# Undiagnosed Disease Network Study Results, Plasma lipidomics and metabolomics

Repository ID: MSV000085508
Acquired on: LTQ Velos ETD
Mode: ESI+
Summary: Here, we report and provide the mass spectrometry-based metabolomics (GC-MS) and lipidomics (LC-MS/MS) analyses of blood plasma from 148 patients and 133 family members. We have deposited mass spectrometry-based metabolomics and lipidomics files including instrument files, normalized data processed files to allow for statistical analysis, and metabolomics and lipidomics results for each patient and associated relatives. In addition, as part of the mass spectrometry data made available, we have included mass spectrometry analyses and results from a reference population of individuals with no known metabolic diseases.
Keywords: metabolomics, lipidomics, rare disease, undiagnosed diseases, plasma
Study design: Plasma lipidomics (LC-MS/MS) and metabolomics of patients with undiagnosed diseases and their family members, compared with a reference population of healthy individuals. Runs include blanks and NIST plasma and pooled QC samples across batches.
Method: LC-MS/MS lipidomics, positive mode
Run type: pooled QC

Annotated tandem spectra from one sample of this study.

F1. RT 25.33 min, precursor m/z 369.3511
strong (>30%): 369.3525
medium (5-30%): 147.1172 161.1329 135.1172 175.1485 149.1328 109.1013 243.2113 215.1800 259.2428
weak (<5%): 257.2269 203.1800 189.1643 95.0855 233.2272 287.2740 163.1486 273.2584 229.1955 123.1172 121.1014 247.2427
Ion formula C27H45+; adduct and structure open. Likely class: Steroids and steroid derivatives.
Peak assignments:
- m/z 369.3525 precursor
- m/z 287.2740 C21H35+ (C6H10 lost)
- m/z 273.2584 C20H33+ (C7H12 lost)
- m/z 259.2428 C19H31+
- m/z 257.2269 C19H29+
- m/z 247.2427 C18H31+
- m/z 243.2113 C18H27+
- m/z 233.2272 C17H29+
- m/z 229.1955 C17H25+
- m/z 215.1800 C16H23+
- m/z 203.1800 C15H23+
- m/z 189.1643 C14H21+
- m/z 175.1485 C13H19+
- m/z 163.1486 C12H19+
- m/z 161.1329 C12H17+
- m/z 149.1328 C11H17+
- m/z 147.1172 C11H15+
- m/z 135.1172 C10H15+
- m/z 123.1172 C9H15+
- m/z 121.1014 C9H13+
- m/z 109.1013 C8H13+
- m/z 95.0855 C7H11+

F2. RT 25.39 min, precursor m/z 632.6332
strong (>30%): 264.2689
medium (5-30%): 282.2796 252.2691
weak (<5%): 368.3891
ceramide; Cer 18:1;O2/24:0; C42H83NO3; [M+H-H2O]+. Double-bond positions are not determined.
Peak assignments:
- m/z 282.2796 C18H36NO+
- m/z 264.2689 C18H34N+
- m/z 252.2691 C17H34N+

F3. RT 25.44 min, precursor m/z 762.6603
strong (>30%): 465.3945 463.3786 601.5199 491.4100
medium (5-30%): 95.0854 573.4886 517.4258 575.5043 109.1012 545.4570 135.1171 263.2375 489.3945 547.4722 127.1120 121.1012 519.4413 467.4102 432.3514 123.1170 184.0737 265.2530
Lipid: TG 44:3 (C47H84O6, [M+NH4]+). Only the total of carbons and double bonds is known.
Peak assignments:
- m/z 601.5199 C39H69O4+
- m/z 575.5043 C37H67O4+
- m/z 573.4886 C37H65O4+
- m/z 547.4722 C35H63O4+
- m/z 545.4570 C35H61O4+
- m/z 519.4413 C33H59O4+
- m/z 517.4258 C33H57O4+
- m/z 491.4100 C31H55O4+
- m/z 489.3945 C31H53O4+
- m/z 467.4102 C29H55O4+
- m/z 465.3945 C29H53O4+
- m/z 463.3786 C29H51O4+
- m/z 265.2530 C18H33O+
- m/z 263.2375 C18H31O+
- m/z 135.1171 C10H15+
- m/z 127.1120 C8H15O+
- m/z 123.1170 C9H15+
- m/z 121.1012 C9H13+
- m/z 109.1012 C8H13+
- m/z 95.0854 C7H11+

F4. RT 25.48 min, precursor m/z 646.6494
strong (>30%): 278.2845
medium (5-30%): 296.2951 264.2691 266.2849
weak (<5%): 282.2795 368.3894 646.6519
Ion formula C43H84NO2+; adduct and structure open. Likely class: Sphingolipids.
Peak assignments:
- m/z 646.6519 precursor
- m/z 296.2951 C19H38NO+
- m/z 278.2845 C19H36N+
- m/z 266.2849 C18H36N+
- m/z 264.2691 C18H34N+

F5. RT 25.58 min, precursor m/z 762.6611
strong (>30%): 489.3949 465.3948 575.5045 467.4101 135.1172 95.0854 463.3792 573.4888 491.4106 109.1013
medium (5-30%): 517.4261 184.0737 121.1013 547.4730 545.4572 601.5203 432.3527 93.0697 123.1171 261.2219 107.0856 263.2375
Lipid: TG 44:3 (C47H84O6, [M+NH4]+). Only the total of carbons and double bonds is known.
Peak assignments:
- m/z 601.5203 C39H69O4+
- m/z 575.5045 C37H67O4+
- m/z 573.4888 C37H65O4+
- m/z 547.4730 C35H63O4+
- m/z 545.4572 C35H61O4+
- m/z 517.4261 C33H57O4+
- m/z 491.4106 C31H55O4+
- m/z 489.3949 C31H53O4+
- m/z 467.4101 C29H55O4+
- m/z 465.3948 C29H53O4+
- m/z 463.3792 C29H51O4+
- m/z 263.2375 C18H31O+
- m/z 261.2219 C18H29O+
- m/z 135.1172 C10H15+
- m/z 123.1171 C9H15+
- m/z 121.1013 C9H13+
- m/z 109.1013 C8H13+
- m/z 107.0856 C8H11+
- m/z 95.0854 C7H11+
- m/z 93.0697 C7H9+

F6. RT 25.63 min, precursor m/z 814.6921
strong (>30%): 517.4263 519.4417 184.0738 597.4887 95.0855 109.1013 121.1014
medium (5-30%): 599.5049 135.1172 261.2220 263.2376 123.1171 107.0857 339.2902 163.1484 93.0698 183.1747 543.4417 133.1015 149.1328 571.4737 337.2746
Lipid: TG 48:5 (C51H88O6, [M+NH4]+). Only the total of carbons and double bonds is known.
Peak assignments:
- m/z 599.5049 C39H67O4+
- m/z 597.4887 C39H65O4+
- m/z 571.4737 C37H63O4+
- m/z 543.4417 C35H59O4+
- m/z 519.4417 C33H59O4+
- m/z 517.4263 C33H57O4+
- m/z 339.2902 C21H39O3+
- m/z 337.2746 C21H37O3+
- m/z 263.2376 C18H31O+
- m/z 261.2220 C18H29O+
- m/z 183.1747 C12H23O+
- m/z 163.1484 C12H19+
- m/z 149.1328 C11H17+
- m/z 135.1172 C10H15+
- m/z 133.1015 C10H13+
- m/z 123.1171 C9H15+
- m/z 121.1014 C9H13+
- m/z 109.1013 C8H13+
- m/z 107.0857 C8H11+
- m/z 95.0855 C7H11+
- m/z 93.0698 C7H9+

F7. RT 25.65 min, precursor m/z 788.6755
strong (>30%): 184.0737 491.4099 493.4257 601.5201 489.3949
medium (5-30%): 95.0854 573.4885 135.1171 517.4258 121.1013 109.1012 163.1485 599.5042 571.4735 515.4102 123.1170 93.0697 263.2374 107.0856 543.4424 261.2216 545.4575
[M+NH4]+ of TG 46:4, C49H86O6 (rule-based lipid annotation).
Peak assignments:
- m/z 601.5201 C39H69O4+
- m/z 599.5042 C39H67O4+
- m/z 573.4885 C37H65O4+
- m/z 571.4735 C37H63O4+
- m/z 545.4575 C35H61O4+
- m/z 543.4424 C35H59O4+
- m/z 517.4258 C33H57O4+
- m/z 515.4102 C33H55O4+
- m/z 493.4257 C31H57O4+
- m/z 491.4099 C31H55O4+
- m/z 489.3949 C31H53O4+
- m/z 263.2374 C18H31O+
- m/z 261.2216 C18H29O+
- m/z 163.1485 C12H19+
- m/z 135.1171 C10H15+
- m/z 123.1170 C9H15+
- m/z 121.1013 C9H13+
- m/z 109.1012 C8H13+
- m/z 107.0856 C8H11+
- m/z 95.0854 C7H11+
- m/z 93.0697 C7H9+

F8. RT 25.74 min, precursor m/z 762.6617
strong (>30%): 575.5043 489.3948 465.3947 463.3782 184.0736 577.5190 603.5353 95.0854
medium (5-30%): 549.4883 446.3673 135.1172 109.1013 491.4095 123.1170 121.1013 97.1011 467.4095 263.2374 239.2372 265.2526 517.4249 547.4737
Lipid: TG 44:3 (C47H84O6, [M+NH4]+).
Peak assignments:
- m/z 603.5353 C39H71O4+
- m/z 577.5190 C37H69O4+
- m/z 575.5043 C37H67O4+
- m/z 549.4883 C35H65O4+
- m/z 547.4737 C35H63O4+
- m/z 517.4249 C33H57O4+
- m/z 491.4095 C31H55O4+
- m/z 489.3948 C31H53O4+
- m/z 467.4095 C29H55O4+
- m/z 465.3947 C29H53O4+
- m/z 463.3782 C29H51O4+
- m/z 265.2526 C18H33O+
- m/z 263.2374 C18H31O+
- m/z 239.2372 C16H31O+
- m/z 135.1172 C10H15+
- m/z 123.1170 C9H15+
- m/z 121.1013 C9H13+
- m/z 109.1013 C8H13+
- m/z 97.1011 C7H13+
- m/z 95.0854 C7H11+

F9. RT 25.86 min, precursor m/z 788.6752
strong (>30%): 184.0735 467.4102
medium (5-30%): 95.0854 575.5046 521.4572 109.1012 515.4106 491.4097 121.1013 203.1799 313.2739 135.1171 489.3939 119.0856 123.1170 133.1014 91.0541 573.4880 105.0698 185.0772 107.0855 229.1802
[M+NH4]+ of TG 46:4, C49H86O6 (rule-based lipid annotation). Only the total of carbons and double bonds is known.
Peak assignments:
- m/z 575.5046 C37H67O4+
- m/z 573.4880 C37H65O4+
- m/z 521.4572 C33H61O4+
- m/z 515.4106 C33H55O4+
- m/z 491.4097 C31H55O4+
- m/z 489.3939 C31H53O4+
- m/z 467.4102 C29H55O4+
- m/z 313.2739 C19H37O3+
- m/z 229.1802 C13H25O3+
- m/z 203.1799 C15H23+
- m/z 135.1171 C10H15+
- m/z 133.1014 C10H13+
- m/z 123.1170 C9H15+
- m/z 121.1013 C9H13+
- m/z 119.0856 C9H11+
- m/z 109.1012 C8H13+
- m/z 107.0855 C8H11+
- m/z 105.0698 C8H9+
- m/z 95.0854 C7H11+
- m/z 91.0541 C7H7+

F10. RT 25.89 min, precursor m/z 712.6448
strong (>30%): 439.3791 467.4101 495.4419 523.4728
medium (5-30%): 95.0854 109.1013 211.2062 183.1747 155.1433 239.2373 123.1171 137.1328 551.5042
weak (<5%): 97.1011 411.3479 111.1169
Level 3: TG 40:0 | C43H82O6 | [M+NH4]+. Sum composition; the individual chains are not resolved.
Peak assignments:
- m/z 551.5042 C35H67O4+
- m/z 523.4728 C33H63O4+
- m/z 495.4419 C31H59O4+
- m/z 467.4101 C29H55O4+
- m/z 439.3791 C27H51O4+
- m/z 411.3479 C25H47O4+
- m/z 239.2373 C16H31O+
- m/z 211.2062 C14H27O+
- m/z 183.1747 C12H23O+
- m/z 155.1433 C10H19O+
- m/z 137.1328 C10H17+
- m/z 123.1171 C9H15+
- m/z 109.1013 C8H13+
- m/z 97.1011 C7H13+
- m/z 95.0854 C7H11+

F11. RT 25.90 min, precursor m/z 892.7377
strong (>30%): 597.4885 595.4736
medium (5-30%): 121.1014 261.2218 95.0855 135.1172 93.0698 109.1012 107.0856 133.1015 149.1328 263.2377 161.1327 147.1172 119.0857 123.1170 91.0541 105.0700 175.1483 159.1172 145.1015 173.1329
[M+NH4]+ of TG 54:8, C57H94O6 (rule-based lipid annotation).
Peak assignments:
- m/z 597.4885 C39H65O4+
- m/z 595.4736 C39H63O4+
- m/z 263.2377 C18H31O+
- m/z 261.2218 C18H29O+
- m/z 175.1483 C13H19+
- m/z 173.1329 C13H17+
- m/z 161.1327 C12H17+
- m/z 159.1172 C12H15+
- m/z 149.1328 C11H17+
- m/z 147.1172 C11H15+
- m/z 145.1015 C11H13+
- m/z 135.1172 C10H15+
- m/z 133.1015 C10H13+
- m/z 123.1170 C9H15+
- m/z 121.1014 C9H13+
- m/z 119.0857 C9H11+
- m/z 109.1012 C8H13+
- m/z 107.0856 C8H11+
- m/z 105.0700 C8H9+
- m/z 95.0855 C7H11+
- m/z 93.0698 C7H9+
- m/z 91.0541 C7H7+

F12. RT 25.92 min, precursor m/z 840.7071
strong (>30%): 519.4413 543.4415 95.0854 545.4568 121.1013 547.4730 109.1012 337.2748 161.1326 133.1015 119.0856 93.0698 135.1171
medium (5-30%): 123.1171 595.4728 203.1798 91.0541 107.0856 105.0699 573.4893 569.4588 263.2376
triacylglycerol; TG 50:6; C53H90O6; [M+NH4]+. Sum composition; the individual chains are not resolved.
Peak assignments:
- m/z 595.4728 C39H63O4+
- m/z 573.4893 C37H65O4+
- m/z 569.4588 C37H61O4+
- m/z 547.4730 C35H63O4+
- m/z 545.4568 C35H61O4+
- m/z 543.4415 C35H59O4+
- m/z 519.4413 C33H59O4+
- m/z 337.2748 C21H37O3+
- m/z 263.2376 C18H31O+
- m/z 203.1798 C15H23+
- m/z 161.1326 C12H17+
- m/z 135.1171 C10H15+
- m/z 133.1015 C10H13+
- m/z 123.1171 C9H15+
- m/z 121.1013 C9H13+
- m/z 119.0856 C9H11+
- m/z 109.1012 C8H13+
- m/z 107.0856 C8H11+
- m/z 105.0699 C8H9+
- m/z 95.0854 C7H11+
- m/z 93.0698 C7H9+
- m/z 91.0541 C7H7+

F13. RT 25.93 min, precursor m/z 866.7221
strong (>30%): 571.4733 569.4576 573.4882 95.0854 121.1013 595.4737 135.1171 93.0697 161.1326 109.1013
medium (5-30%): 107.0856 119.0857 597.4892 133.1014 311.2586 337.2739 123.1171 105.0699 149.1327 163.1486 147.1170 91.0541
[M+NH4]+ of TG 52:7, C55H92O6 (rule-based lipid annotation). Sum composition; the individual chains are not resolved.
Peak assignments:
- m/z 597.4892 C39H65O4+
- m/z 595.4737 C39H63O4+
- m/z 573.4882 C37H65O4+
- m/z 571.4733 C37H63O4+
- m/z 569.4576 C37H61O4+
- m/z 337.2739 C21H37O3+
- m/z 311.2586 C19H35O3+
- m/z 163.1486 C12H19+
- m/z 161.1326 C12H17+
- m/z 149.1327 C11H17+
- m/z 147.1170 C11H15+
- m/z 135.1171 C10H15+
- m/z 133.1014 C10H13+
- m/z 123.1171 C9H15+
- m/z 121.1013 C9H13+
- m/z 119.0857 C9H11+
- m/z 109.1013 C8H13+
- m/z 107.0856 C8H11+
- m/z 105.0699 C8H9+
- m/z 95.0854 C7H11+
- m/z 93.0697 C7H9+
- m/z 91.0541 C7H7+

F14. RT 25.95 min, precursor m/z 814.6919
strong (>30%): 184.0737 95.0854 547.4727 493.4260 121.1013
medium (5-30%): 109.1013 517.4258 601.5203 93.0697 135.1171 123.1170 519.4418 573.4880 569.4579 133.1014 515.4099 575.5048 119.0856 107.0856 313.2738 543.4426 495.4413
Level 3: TG 48:5 | C51H88O6 | [M+NH4]+.
Peak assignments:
- m/z 601.5203 C39H69O4+
- m/z 575.5048 C37H67O4+
- m/z 573.4880 C37H65O4+
- m/z 569.4579 C37H61O4+
- m/z 547.4727 C35H63O4+
- m/z 543.4426 C35H59O4+
- m/z 519.4418 C33H59O4+
- m/z 517.4258 C33H57O4+
- m/z 515.4099 C33H55O4+
- m/z 495.4413 C31H59O4+
- m/z 493.4260 C31H57O4+
- m/z 313.2738 C19H37O3+
- m/z 135.1171 C10H15+
- m/z 133.1014 C10H13+
- m/z 123.1170 C9H15+
- m/z 121.1013 C9H13+
- m/z 119.0856 C9H11+
- m/z 109.1013 C8H13+
- m/z 107.0856 C8H11+
- m/z 95.0854 C7H11+
- m/z 93.0697 C7H9+

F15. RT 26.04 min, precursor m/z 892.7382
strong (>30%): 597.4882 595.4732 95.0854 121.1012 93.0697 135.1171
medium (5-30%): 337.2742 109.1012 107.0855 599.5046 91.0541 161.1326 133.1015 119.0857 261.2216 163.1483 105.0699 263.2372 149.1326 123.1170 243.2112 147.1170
triacylglycerol; TG 54:8; C57H94O6; [M+NH4]+. Sum composition; the individual chains are not resolved.
Peak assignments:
- m/z 599.5046 C39H67O4+
- m/z 597.4882 C39H65O4+
- m/z 595.4732 C39H63O4+
- m/z 337.2742 C21H37O3+
- m/z 263.2372 C18H31O+
- m/z 261.2216 C18H29O+
- m/z 243.2112 C18H27+
- m/z 163.1483 C12H19+
- m/z 161.1326 C12H17+
- m/z 149.1326 C11H17+
- m/z 147.1170 C11H15+
- m/z 135.1171 C10H15+
- m/z 133.1015 C10H13+
- m/z 123.1170 C9H15+
- m/z 121.1012 C9H13+
- m/z 119.0857 C9H11+
- m/z 109.1012 C8H13+
- m/z 107.0855 C8H11+
- m/z 105.0699 C8H9+
- m/z 95.0854 C7H11+
- m/z 93.0697 C7H9+
- m/z 91.0541 C7H7+

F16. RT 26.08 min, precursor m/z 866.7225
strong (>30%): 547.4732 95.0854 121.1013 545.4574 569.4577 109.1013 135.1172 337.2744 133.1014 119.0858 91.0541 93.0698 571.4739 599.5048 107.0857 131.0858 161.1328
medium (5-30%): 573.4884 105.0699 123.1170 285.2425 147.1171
triacylglycerol; TG 52:7; C55H92O6; [M+NH4]+. Only the total of carbons and double bonds is known.
Peak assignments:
- m/z 599.5048 C39H67O4+
- m/z 573.4884 C37H65O4+
- m/z 571.4739 C37H63O4+
- m/z 569.4577 C37H61O4+
- m/z 547.4732 C35H63O4+
- m/z 545.4574 C35H61O4+
- m/z 337.2744 C21H37O3+
- m/z 285.2425 C17H33O3+
- m/z 161.1328 C12H17+
- m/z 147.1171 C11H15+
- m/z 135.1172 C10H15+
- m/z 133.1014 C10H13+
- m/z 131.0858 C10H11+
- m/z 123.1170 C9H15+
- m/z 121.1013 C9H13+
- m/z 119.0858 C9H11+
- m/z 109.1013 C8H13+
- m/z 107.0857 C8H11+
- m/z 105.0699 C8H9+
- m/z 95.0854 C7H11+
- m/z 93.0698 C7H9+
- m/z 91.0541 C7H7+

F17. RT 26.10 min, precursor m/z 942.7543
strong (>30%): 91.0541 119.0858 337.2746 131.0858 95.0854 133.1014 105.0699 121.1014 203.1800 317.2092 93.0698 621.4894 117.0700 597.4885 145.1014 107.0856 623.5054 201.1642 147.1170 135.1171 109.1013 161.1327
[M+NH4]+ of TG 58:11, C61H96O6 (rule-based lipid annotation).
Peak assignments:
- m/z 623.5054 C41H67O4+
- m/z 621.4894 C41H65O4+
- m/z 597.4885 C39H65O4+
- m/z 337.2746 C21H37O3+
- m/z 203.1800 C15H23+
- m/z 201.1642 C15H21+
- m/z 161.1327 C12H17+
- m/z 147.1170 C11H15+
- m/z 145.1014 C11H13+
- m/z 135.1171 C10H15+
- m/z 133.1014 C10H13+
- m/z 131.0858 C10H11+
- m/z 121.1014 C9H13+
- m/z 119.0858 C9H11+
- m/z 117.0700 C9H9+
- m/z 109.1013 C8H13+
- m/z 107.0856 C8H11+
- m/z 105.0699 C8H9+
- m/z 95.0854 C7H11+
- m/z 93.0698 C7H9+
- m/z 91.0541 C7H7+

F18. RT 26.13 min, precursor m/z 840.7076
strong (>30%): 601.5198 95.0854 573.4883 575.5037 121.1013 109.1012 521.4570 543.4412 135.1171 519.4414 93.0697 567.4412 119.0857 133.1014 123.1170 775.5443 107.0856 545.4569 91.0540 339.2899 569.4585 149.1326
Lipid: TG 50:6 (C53H90O6, [M+NH4]+). Only the total of carbons and double bonds is known.
Peak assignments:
- m/z 601.5198 C39H69O4+
- m/z 575.5037 C37H67O4+
- m/z 573.4883 C37H65O4+
- m/z 569.4585 C37H61O4+
- m/z 567.4412 C37H59O4+
- m/z 545.4569 C35H61O4+
- m/z 543.4412 C35H59O4+
- m/z 521.4570 C33H61O4+
- m/z 519.4414 C33H59O4+
- m/z 339.2899 C21H39O3+
- m/z 149.1326 C11H17+
- m/z 135.1171 C10H15+
- m/z 133.1014 C10H13+
- m/z 123.1170 C9H15+
- m/z 121.1013 C9H13+
- m/z 119.0857 C9H11+
- m/z 109.1012 C8H13+
- m/z 107.0856 C8H11+
- m/z 95.0854 C7H11+
- m/z 93.0697 C7H9+
- m/z 91.0540 C7H7+

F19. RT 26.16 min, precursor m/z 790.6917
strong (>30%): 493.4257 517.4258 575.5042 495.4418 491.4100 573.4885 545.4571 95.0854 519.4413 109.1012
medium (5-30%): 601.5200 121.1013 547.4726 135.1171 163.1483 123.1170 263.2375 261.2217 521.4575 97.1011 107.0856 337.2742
triacylglycerol; TG 46:3; C49H88O6; [M+NH4]+. Sum composition; the individual chains are not resolved.
Peak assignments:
- m/z 601.5200 C39H69O4+
- m/z 575.5042 C37H67O4+
- m/z 573.4885 C37H65O4+
- m/z 547.4726 C35H63O4+
- m/z 545.4571 C35H61O4+
- m/z 521.4575 C33H61O4+
- m/z 519.4413 C33H59O4+
- m/z 517.4258 C33H57O4+
- m/z 495.4418 C31H59O4+
- m/z 493.4257 C31H57O4+
- m/z 491.4100 C31H55O4+
- m/z 337.2742 C21H37O3+
- m/z 263.2375 C18H31O+
- m/z 261.2217 C18H29O+
- m/z 163.1483 C12H19+
- m/z 135.1171 C10H15+
- m/z 123.1170 C9H15+
- m/z 121.1013 C9H13+
- m/z 109.1012 C8H13+
- m/z 107.0856 C8H11+
- m/z 97.1011 C7H13+
- m/z 95.0854 C7H11+

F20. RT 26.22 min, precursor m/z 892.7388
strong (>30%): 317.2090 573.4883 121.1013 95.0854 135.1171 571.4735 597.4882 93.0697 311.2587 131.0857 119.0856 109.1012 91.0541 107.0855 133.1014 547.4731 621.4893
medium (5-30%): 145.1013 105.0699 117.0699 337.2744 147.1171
Level 3: TG 54:8 | C57H94O6 | [M+NH4]+.
Peak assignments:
- m/z 621.4893 C41H65O4+
- m/z 597.4882 C39H65O4+
- m/z 573.4883 C37H65O4+
- m/z 571.4735 C37H63O4+
- m/z 547.4731 C35H63O4+
- m/z 337.2744 C21H37O3+
- m/z 311.2587 C19H35O3+
- m/z 147.1171 C11H15+
- m/z 145.1013 C11H13+
- m/z 135.1171 C10H15+
- m/z 133.1014 C10H13+
- m/z 131.0857 C10H11+
- m/z 121.1013 C9H13+
- m/z 119.0856 C9H11+
- m/z 117.0699 C9H9+
- m/z 109.1012 C8H13+
- m/z 107.0855 C8H11+
- m/z 105.0699 C8H9+
- m/z 95.0854 C7H11+
- m/z 93.0697 C7H9+
- m/z 91.0541 C7H7+

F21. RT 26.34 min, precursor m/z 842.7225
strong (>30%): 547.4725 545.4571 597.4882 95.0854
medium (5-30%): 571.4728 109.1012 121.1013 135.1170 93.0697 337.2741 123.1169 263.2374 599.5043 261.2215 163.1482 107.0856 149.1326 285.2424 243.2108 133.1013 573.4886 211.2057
Lipid: TG 50:5 (C53H92O6, [M+NH4]+). Only the total of carbons and double bonds is known.
Peak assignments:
- m/z 599.5043 C39H67O4+
- m/z 597.4882 C39H65O4+
- m/z 573.4886 C37H65O4+
- m/z 571.4728 C37H63O4+
- m/z 547.4725 C35H63O4+
- m/z 545.4571 C35H61O4+
- m/z 337.2741 C21H37O3+
- m/z 285.2424 C17H33O3+
- m/z 263.2374 C18H31O+
- m/z 261.2215 C18H29O+
- m/z 243.2108 C18H27+
- m/z 211.2057 C14H27O+
- m/z 163.1482 C12H19+
- m/z 149.1326 C11H17+
- m/z 135.1170 C10H15+
- m/z 133.1013 C10H13+
- m/z 123.1169 C9H15+
- m/z 121.1013 C9H13+
- m/z 109.1012 C8H13+
- m/z 107.0856 C8H11+
- m/z 95.0854 C7H11+
- m/z 93.0697 C7H9+

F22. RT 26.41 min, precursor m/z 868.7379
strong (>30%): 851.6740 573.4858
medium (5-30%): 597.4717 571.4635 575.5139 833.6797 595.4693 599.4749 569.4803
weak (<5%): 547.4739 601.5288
[M+NH4]+ of TG 52:6, C55H94O6 (rule-based lipid annotation).
Peak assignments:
- m/z 573.4858 C37H65O4+
- m/z 547.4739 C35H63O4+

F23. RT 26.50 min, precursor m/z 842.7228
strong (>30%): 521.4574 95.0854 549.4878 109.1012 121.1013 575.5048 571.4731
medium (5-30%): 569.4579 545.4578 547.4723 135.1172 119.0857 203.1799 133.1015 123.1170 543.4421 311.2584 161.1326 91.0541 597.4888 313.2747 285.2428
triacylglycerol; TG 50:5; C53H92O6; [M+NH4]+. Sum composition; the individual chains are not resolved.
Peak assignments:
- m/z 597.4888 C39H65O4+
- m/z 575.5048 C37H67O4+
- m/z 571.4731 C37H63O4+
- m/z 569.4579 C37H61O4+
- m/z 549.4878 C35H65O4+
- m/z 547.4723 C35H63O4+
- m/z 545.4578 C35H61O4+
- m/z 543.4421 C35H59O4+
- m/z 521.4574 C33H61O4+
- m/z 313.2747 C19H37O3+
- m/z 311.2584 C19H35O3+
- m/z 285.2428 C17H33O3+
- m/z 203.1799 C15H23+
- m/z 161.1326 C12H17+
- m/z 135.1172 C10H15+
- m/z 133.1015 C10H13+
- m/z 123.1170 C9H15+
- m/z 121.1013 C9H13+
- m/z 119.0857 C9H11+
- m/z 109.1012 C8H13+
- m/z 95.0854 C7H11+
- m/z 91.0541 C7H7+

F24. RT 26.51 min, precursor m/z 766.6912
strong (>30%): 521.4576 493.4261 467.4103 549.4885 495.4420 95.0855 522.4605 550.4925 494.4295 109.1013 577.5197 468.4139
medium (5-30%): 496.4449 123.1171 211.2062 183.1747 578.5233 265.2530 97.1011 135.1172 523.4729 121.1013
Level 3: TG 44:1 | C47H88O6 | [M+NH4]+.
Peak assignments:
- m/z 577.5197 C37H69O4+
- m/z 549.4885 C35H65O4+
- m/z 523.4729 C33H63O4+
- m/z 521.4576 C33H61O4+
- m/z 495.4420 C31H59O4+
- m/z 493.4261 C31H57O4+
- m/z 467.4103 C29H55O4+
- m/z 265.2530 C18H33O+
- m/z 211.2062 C14H27O+
- m/z 183.1747 C12H23O+
- m/z 135.1172 C10H15+
- m/z 123.1171 C9H15+
- m/z 121.1013 C9H13+
- m/z 109.1013 C8H13+
- m/z 97.1011 C7H13+
- m/z 95.0855 C7H11+

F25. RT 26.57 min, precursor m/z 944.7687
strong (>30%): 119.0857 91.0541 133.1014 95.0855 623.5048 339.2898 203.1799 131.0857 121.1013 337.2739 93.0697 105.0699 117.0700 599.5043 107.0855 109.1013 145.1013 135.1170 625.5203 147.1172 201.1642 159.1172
Lipid: TG 58:10 (C61H98O6, [M+NH4]+). Only the total of carbons and double bonds is known.
Peak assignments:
- m/z 625.5203 C41H69O4+
- m/z 623.5048 C41H67O4+
- m/z 599.5043 C39H67O4+
- m/z 339.2898 C21H39O3+
- m/z 337.2739 C21H37O3+
- m/z 203.1799 C15H23+
- m/z 201.1642 C15H21+
- m/z 159.1172 C12H15+
- m/z 147.1172 C11H15+
- m/z 145.1013 C11H13+
- m/z 135.1170 C10H15+
- m/z 133.1014 C10H13+
- m/z 131.0857 C10H11+
- m/z 121.1013 C9H13+
- m/z 119.0857 C9H11+
- m/z 117.0700 C9H9+
- m/z 109.1013 C8H13+
- m/z 107.0855 C8H11+
- m/z 105.0699 C8H9+
- m/z 95.0855 C7H11+
- m/z 93.0697 C7H9+
- m/z 91.0541 C7H7+
